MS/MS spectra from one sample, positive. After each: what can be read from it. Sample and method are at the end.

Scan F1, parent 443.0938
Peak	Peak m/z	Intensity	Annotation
1	311.0520	100	C15H12NaO6+
2	443.0940	59	precursor
3	312.0552	11
Assignment: The ion is C20H20NaO10+. Elutes at 270 s.

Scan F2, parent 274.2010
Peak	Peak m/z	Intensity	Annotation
1	221.1532	100	C14H21O2+ (loss of 2 H2O + NH3)
2	239.1635	65	C14H23O3+ (loss of H2O + NH3)
3	111.0802	63	C7H11O+
4	203.1427	44	C14H19O+ (loss of H9NO3)
5	175.1478	40	C13H19+ (loss of CH9NO4)
6	137.1323	31	C10H17+
7	121.1010	30
8	113.0595	29	C6H9O2+
9	147.1165	27	C11H15+
10	149.0958	26	C10H13O+
11	133.1010	20	C10H13+
12	256.0681	14
13	119.0853	14	C9H11+
14	109.1010	13	C8H13+
15	95.0853	13	C7H11+
16	161.1322	13	C12H17+
17	135.1166	13	C10H15+
18	179.1427	13	C12H19O+ (loss of C2H9NO3)
Assignment: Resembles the [M+H]+ spectrum of a known compound (NC(CCCCCC(=O)O)CCCCC(=O)O, m/z 246.1700); the precursor differs by +C2H4. Formula C14H27NO4, [M+H]+. The link is tentative. Elutes at 253 s.

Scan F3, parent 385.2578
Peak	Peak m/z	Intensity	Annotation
1	349.2365	100	C21H33O4+ (loss of 2 H2O)
2	245.1510	41
3	331.2260	40	C21H31O3+ (loss of 3 H2O)
4	127.0388	35	C6H7O3+
5	127.1116	24	C8H15O+
6	109.1010	19	C8H13+
7	81.0698	18	C6H9+
8	197.1169	17	C11H17O3+
9	95.0854	17	C7H11+
10	67.0542	15	C5H7+
11	350.2400	15
12	57.0337	15	C3H5O+
13	71.0854	14	C5H11+
14	85.0646	13	C5H9O+
15	121.1011	13
16	241.1428	12	C13H21O4+
17	107.0854	12	C8H11+
18	99.0803	12	C6H11O+
Assignment: The ion is C21H37O6+. Elutes at 285 s.

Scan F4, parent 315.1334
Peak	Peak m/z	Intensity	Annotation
1	255.1123	100	C15H15N2O2+ (loss of C2H4O2)
2	297.1226	85	C17H17N2O3+ (loss of H2O)
3	227.1174	30	C14H15N2O+ (loss of C3H4O3)
4	240.0888	29	C14H12N2O2+•
5	315.1343	13	precursor
6	269.1277	12	C16H17N2O2+ (loss of CH2O2)
7	256.1156	9
8	298.1257	8
9	149.0594	5	C9H9O2+
10	241.1331	4	C15H17N2O+ (loss of C2H2O3)
Assignment: Ion C17H19N2O4+, likely [M+H]+ of C17H18N2O4; structure open. Elutes at 254 s.

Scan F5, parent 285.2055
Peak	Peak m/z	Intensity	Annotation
1	107.0854	100	C8H11+
2	203.1792	89	C15H23+ (loss of CH6O4)
3	99.0803	57	C6H11O+
4	71.0855	39	C5H11+
5	133.1010	31	C10H13+
6	119.0854	29	C9H11+
7	141.1271	29	C9H17O+
8	249.1846	28	C16H25O2+ (loss of 2 H2O)
9	95.0854	27	C7H11+
10	221.1896	27	C15H25O+ (loss of CH2O2 + H2O)
11	91.0541	21	C7H7+
12	127.1115	18	C8H15O+
13	79.0541	17	C6H7+
14	81.0698	17	C6H9+
15	121.1010	15
16	67.0542	14	C5H7+
17	109.1010	13	C8H13+
18	105.0698	13	C8H9+
Assignment: Ion C16H29O4+, likely [M+H]+ of C16H28O4; structure open. Elutes at 269 s.

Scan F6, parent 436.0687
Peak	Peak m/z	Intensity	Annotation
1	348.0530	100	C16H14NO6S+ (loss of C3H4O3)
2	305.0109	96	C14H9O6S+
3	275.0547	48	C14H11O6+
4	394.0584	39	C17H16NO8S+ (loss of C2H2O)
5	331.0264	19	C16H11O6S+
6	162.0217	16	C5H8NO3S+
7	307.0266	14	C14H11O6S+
8	390.0633	13	C18H16NO7S+ (loss of CH2O2)
9	130.0498	13	C5H8NO3+
10	349.0560	12
11	393.2241	12
12	322.1381	11
13	249.0211	10	C12H9O4S+
14	306.0144	9
15	365.2316	9
16	273.0753	9	C15H13O5+
17	84.0807	8	C5H10N+
18	347.2208	7
Assignment: Tentative composition C19H18NO9S+. Elutes at 255 s.

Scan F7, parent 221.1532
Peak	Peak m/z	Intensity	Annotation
1	221.1532	100	precursor
2	161.1321	89	C12H17+ (loss of C2H4O2)
3	119.0853	53	C9H11+
4	203.1427	52	C14H19O+ (loss of H2O)
5	175.1478	51	C13H19+ (loss of CH2O2)
6	133.1009	31	C10H13+ (loss of C4H8O2)
7	105.0697	29	C8H9+
8	185.1322	27	C14H17+ (loss of 2 H2O)
9	193.1584	26
10	137.0595	26	C8H9O2+ (loss of C6H12)
11	95.0854	23	C7H11+
12	93.0697	22	C7H9+
13	147.1165	21	C11H15+ (loss of C3H6O2)
14	147.0802	21	C10H11O+ (loss of C4H10O)
15	107.0853	19	C8H11+
16	81.0697	16	C6H9+
17	203.0699	15
18	121.1009	15
Assignment: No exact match. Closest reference: 2-(7-hydroxy-6-methyloctyl)-2H-furan-5-one, CC(O)C(C)CCCCCC1C=CC(=O)O1 ([M+H-H2O]+ 209.1536), shifted by +12.0000 (+C). Ion formula C14H21O2+. Treat the relationship as a lead only. Elutes at 262 s.

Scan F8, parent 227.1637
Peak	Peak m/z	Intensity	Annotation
1	163.1478	100	C12H19+ (loss of CH2O2 + H2O)
2	183.0306	55
3	81.0698	41	C6H9+
4	121.1010	41
5	95.0854	32	C7H11+
6	107.0854	29	C8H11+
7	181.1584	28	C12H21O+ (loss of CH2O2)
8	93.0698	23	C7H9+
9	83.0854	22	C6H11+
10	137.1323	21	C10H17+ (loss of C3H6O3)
11	191.1428	21	C13H19O+ (loss of 2 H2O)
12	174.0252	20
13	209.1526	17	C13H21O2+ (loss of H2O)
14	154.0495	17
15	69.0699	16	C5H9+
16	135.1166	16	C10H15+ (loss of C3H8O3)
17	67.0542	16	C5H7+
18	163.1115	15	C11H15O+ (loss of C2H8O2)
Assignment: The ion is C13H23O3+. Elutes at 252 s.

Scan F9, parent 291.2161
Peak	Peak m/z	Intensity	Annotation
1	223.1689	100	C14H23O2+ (loss of CH8O3)
2	205.1584	61	C14H21O+ (loss of CH10O4)
3	99.0803	49	C6H11O+
4	273.1842	49
5	113.0959	49	C7H13O+
6	163.1478	39	C12H19+
7	95.0854	39	C7H11+
8	139.1115	38	C9H15O+
9	121.1010	34
10	177.1635	33	C13H21+
11	81.0698	32	C6H9+
12	273.0756	30
13	93.0698	30	C7H9+
14	107.0854	30	C8H11+
15	187.1479	26	C14H19+
16	71.0855	26	C5H11+
17	85.1011	23	C6H13+
18	135.0803	21	C9H11O+
Assignment: The ion is C15H31O5+. Another ion of the same compound would help confirm this. Elutes at 259 s.

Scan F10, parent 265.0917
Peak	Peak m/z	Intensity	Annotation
1	133.0494	100	C5H9O4+
2	97.0283	90	C5H5O2+
3	115.0388	54	C5H7O3+
4	69.0335	50	C4H5O+
5	85.0283	32	C4H5O2+
6	73.0283	31	C3H5O2+
7	57.0337	26	C3H5O+
8	187.0599	19	C8H11O5+ (loss of C2H6O3)
9	139.0388	16	C7H7O3+
10	157.0493	16	C7H9O4+
11	99.0439	15	C5H7O2+
12	127.0388	15	C6H7O3+
13	145.0494	15	C6H9O4+
14	247.0778	14
15	203.1063	12
16	211.0598	11	C10H11O5+ (loss of 3 H2O)
17	103.0388	11	C4H7O3+
18	95.0854	11	C7H11+
Assignment: The ion is C10H17O8+. Elutes at 271 s.

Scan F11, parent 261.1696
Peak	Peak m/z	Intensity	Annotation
1	113.0959	100	C7H13O+
2	197.1532	55	C12H21O2+ (loss of CH2O2 + H2O)
3	95.0854	51	C7H11+
4	85.1010	47	C6H13+
5	99.0803	42	C6H11O+
6	71.0854	35	C5H11+
7	161.1321	32	C12H17+
8	81.0698	32	C6H9+
9	243.1593	26	C13H23O4+ (loss of H2O)
10	177.0906	22	C11H13O2+ (loss of C2H12O3)
11	179.1427	20	C12H19O+ (loss of CH6O4)
12	67.0542	19	C5H7+
13	205.0854	19
14	114.0993	18
15	109.1010	17	C8H13+
16	135.1166	17	C10H15+
17	207.1376	16	C13H19O2+ (loss of 3 H2O)
18	87.0439	16	C4H7O2+
Assignment: Tentative composition C13H25O5+. Elutes at 252 s.
Ranked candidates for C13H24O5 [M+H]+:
- 5-hydroxytridecanedioic acid, O=C(O)CCCCCCCC(O)CCCC(=O)O (5%)
- 3-hydroxytridecanedioic acid, O=C(O)CCCCCCCCCC(O)CC(=O)O (3%)
- other (92%)

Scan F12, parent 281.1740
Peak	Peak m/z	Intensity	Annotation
1	281.1733	100	precursor
2	245.1533	36	C16H21O2+ (loss of 2 H2O)
3	81.0698	33	C6H9+
4	263.1637	33	C16H23O3+ (loss of H2O)
5	165.0908	32	C10H13O2+
6	95.0854	29	C7H11+
7	119.0854	28	C9H11+
8	147.0802	22	C10H11O+
9	93.0698	22	C7H9+
10	227.1429	21	C16H19O+ (loss of 3 H2O)
11	121.1010	20
12	107.0854	20	C8H11+
13	97.0647	19	C6H9O+
14	147.1166	19	C11H15+
15	151.1116	18	C10H15O+
16	235.1686	16	C15H23O2+ (loss of CH2O2)
17	125.0959	16	C8H13O+
18	69.0699	16	C5H9+
Assignment: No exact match. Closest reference: FA 18:2;O3 ([M+H-H2O]+ 311.2217), shifted by -30.0470 (-C2H6). That gives C16H25O4+. The formula is firmer than the structure. Elutes at 284 s.

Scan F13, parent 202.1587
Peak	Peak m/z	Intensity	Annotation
1	202.1590	100	precursor
2	145.1010	81	C11H13+ (loss of C3H7N)
3	119.0854	67	C9H11+ (loss of C5H9N)
4	70.0651	64	C4H8N+
5	105.0698	60	C8H9+ (loss of C6H11N)
6	81.0698	46	C6H9+
7	82.0650	44	C5H8N+
8	133.1010	44	C10H13+ (loss of C4H7N)
9	147.1164	44	C11H15+ (loss of C3H5N)
10	95.0854	42	C7H11+
11	91.0541	38	C7H7+
12	107.0854	36	C8H11+ (loss of C6H9N)
13	117.0697	32	C9H9+ (loss of C5H11N)
14	109.1010	32	C8H13+ (loss of C6H7N)
15	79.0541	30	C6H7+
16	69.0699	29	C5H9+
17	159.1166	28	C12H15+ (loss of C2H5N)
18	171.0437	28
Assignment: The ion is C14H20N+. Elutes at 269 s.

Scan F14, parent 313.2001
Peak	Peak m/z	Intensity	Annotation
1	143.0701	100	C7H11O3+
2	137.0959	77	C9H13O+
3	121.1010	67
4	109.1011	63	C8H13+
5	155.1064	57	C9H15O2+
6	95.0854	50	C7H11+
7	295.1902	45	C17H27O4+ (loss of H2O)
8	249.1846	44	C16H25O2+ (loss of CH2O2 + H2O)
9	81.0698	37	C6H9+
10	277.1796	33	C17H25O3+ (loss of 2 H2O)
11	139.1116	32	C9H15O+
12	259.1692	30	C17H23O2+ (loss of 3 H2O)
13	267.1950	29	C16H27O3+ (loss of CH2O2)
14	115.0752	29	C6H11O2+
15	277.2157	27
16	97.0647	25	C6H9O+
17	107.0854	24	C8H11+
18	231.1741	23	C16H23O+ (loss of CH6O4)
Assignment: The ion is C17H29O5+. Elutes at 287 s.

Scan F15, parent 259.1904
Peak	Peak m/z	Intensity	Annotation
1	163.1479	100	C12H19+ (loss of C2H8O4)
2	95.0854	70	C7H11+
3	121.1010	66
4	81.0698	64	C6H9+
5	97.1011	63	C7H13+
6	109.1011	54	C8H13+
7	149.1323	51	C11H17+
8	107.0854	49	C8H11+
9	223.1692	49	C14H23O2+ (loss of 2 H2O)
10	113.0959	47	C7H13O+
11	167.1427	44	C11H19O+ (loss of C3H8O3)
12	69.0699	40	C5H9+
13	83.0854	38	C6H11+
14	93.0697	38	C7H9+
15	181.1585	38	C12H21O+ (loss of C2H6O3)
16	161.1322	35	C12H17+ (loss of C2H10O4)
17	205.1586	31	C14H21O+ (loss of 3 H2O)
18	133.1009	30	C10H13+
Assignment: Ion C14H27O4+, likely [M+H]+ of C14H26O4; structure open. Elutes at 264 s.

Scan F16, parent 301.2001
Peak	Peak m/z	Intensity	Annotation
1	169.0857	100	C9H13O3+
2	265.1793	89	C16H25O3+ (loss of 2 H2O)
3	247.1688	70	C16H23O2+ (loss of 3 H2O)
4	283.1900	68	C16H27O4+ (loss of H2O)
5	151.0751	64	C9H11O2+
6	95.0854	52	C7H11+
7	260.0629	40
8	81.0698	37	C6H9+
9	127.0388	36	C6H7O3+
10	109.1010	34	C8H13+
11	83.0854	32	C6H11+
12	219.1740	30	C15H23O+ (loss of CH6O4)
13	67.0543	30	C5H7+
14	123.0802	29	C8H11O+
15	93.0698	27	C7H9+
16	141.1272	27	C9H17O+
17	107.0854	27	C8H11+
18	201.1635	25	C15H21+
Assignment: The ion is C16H29O5+. Elutes at 271 s.

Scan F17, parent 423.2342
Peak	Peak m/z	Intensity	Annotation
1	423.2343	100	precursor
2	379.2446	19	C20H36NaO5+ (loss of CO2)
3	361.2343	10	C20H34NaO4+ (loss of CH2O3)
4	291.0757	6
5	405.2244	6	C21H34NaO6+ (loss of H2O)
6	297.1300	4	C13H22NaO6+
7	290.0735	3
8	380.2482	3
9	289.0701	3
10	351.2129	2	C18H32NaO5+ (loss of C3H4O2)
11	307.1512	2	C15H24NaO5+
12	333.2397	1	C19H34NaO3+ (loss of C2H2O4)
13	253.1400	1	C12H22NaO4+
14	362.2370	1
15	81.0698	1	C6H9+
16	378.2321	1
17	95.0854	1	C7H11+
Assignment: Ion C21H36NaO7+, likely [M+Na]+ of C21H36O7; structure open. Elutes at 274 s.

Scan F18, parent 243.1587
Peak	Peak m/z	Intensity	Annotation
1	71.0491	100	C4H7O+
2	161.1322	73	C12H17+ (loss of CH6O4)
3	197.1533	56	C12H21O2+ (loss of CH2O2)
4	179.1428	31	C12H19O+ (loss of CH2O2 + H2O)
5	93.0697	28	C7H9+
6	95.0854	25	C7H11+
7	113.0959	18
8	119.0854	18	C9H11+
9	109.1010	17	C8H13+
10	81.0698	16	C6H9+
11	107.0854	12	C8H11+
12	67.0542	12	C5H7+
13	69.0698	11	C5H9+
14	99.0803	11	C6H11O+
15	87.0439	10
16	225.1476	9	C13H21O3+ (loss of H2O)
17	57.0337	8	C3H5O+
18	121.1010	8
Assignment: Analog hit: Dodecanedioic acid | O=C(O)CCCCCCCCCCC(=O)O | [M+H]+ | delta +12.0000 | +C. Formula C13H22O4, [M+H]+. The link is tentative. Elutes at 262 s.

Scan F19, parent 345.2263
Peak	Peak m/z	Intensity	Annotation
1	291.1950	100	C18H27O3+ (loss of 3 H2O)
2	121.1010	87
3	273.1845	78	C18H25O2+ (loss of H8O4)
4	203.1275	65	C10H19O4+
5	139.1115	53	C9H15O+
6	125.0959	42	C8H13O+
7	211.1324	41	C12H19O3+
8	309.2057	38	C18H29O4+ (loss of 2 H2O)
9	81.0698	34	C6H9+
10	97.1010	32	C7H13+
11	189.1119	31	C9H17O4+
12	93.0697	27	C7H9+
13	107.0854	27	C8H11+
14	193.1221	24
15	79.0541	22	C6H7+
16	67.0542	18	C5H7+
17	255.1741	18	C18H23O+ (loss of H10O5)
18	131.0853	16	C10H11+
Assignment: Ion C18H33O6+, likely [M+H]+ of C18H32O6; structure open. Elutes at 259 s.
Ranked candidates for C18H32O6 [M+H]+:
- delta14-9-PhytoF, CCC(O)C=CC(O)C1CC(O)C(CCCCCCCC(=O)O)O1 (13%)
- FA 18:2+4O, CCC(O)C1CC(O)C(C=CC(O)CCCCCCCC(=O)O)O1 (8%)
- delta10-13-PhytoF, CCC1OC(C(O)C=CC(O)CCCCCCCC(=O)O)CC1O (6%)
- delta14-10-PhytoF, CCC(O)C=CC1OC(C(O)CCCCCCCC(=O)O)CC1O (4%)
- other (69%)

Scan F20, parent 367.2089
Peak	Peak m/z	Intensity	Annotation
1	367.2085	100	precursor
2	127.0388	22	C6H7O3+
3	225.1115	14	C12H17O4+
4	279.1950	14	C17H27O3+ (loss of CH5NaO3)
5	71.0491	11	C4H7O+
6	349.2363	11
7	81.0698	9	C6H9+
8	115.0388	8	C5H7O3+
9	197.1169	7	C11H17O3+
10	95.0854	7	C7H11+
11	93.0698	6	C7H9+
12	243.1219	5	C12H19O5+
13	121.1010	5
14	109.1011	5	C8H13+
15	83.0854	5	C6H11+
16	107.0853	5	C8H11+
17	67.0543	5	C5H7+
18	69.0699	5	C5H9+
Assignment: The ion is C18H32NaO6+. Another ion of the same compound would help confirm this. Elutes at 266 s.

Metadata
Organism: Alternaria
MS platform: Q Exactive
Study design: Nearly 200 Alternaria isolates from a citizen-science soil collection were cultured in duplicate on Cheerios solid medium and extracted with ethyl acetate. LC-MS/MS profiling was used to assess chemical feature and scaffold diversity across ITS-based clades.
Run details: method: C18 reverse phase, positive ESI, Q Exactive; time: 3 weeks; extract: ethyl acetate; material: fungal culture extract
Title: Chemical and Genetic Fungal Diversity
MassIVE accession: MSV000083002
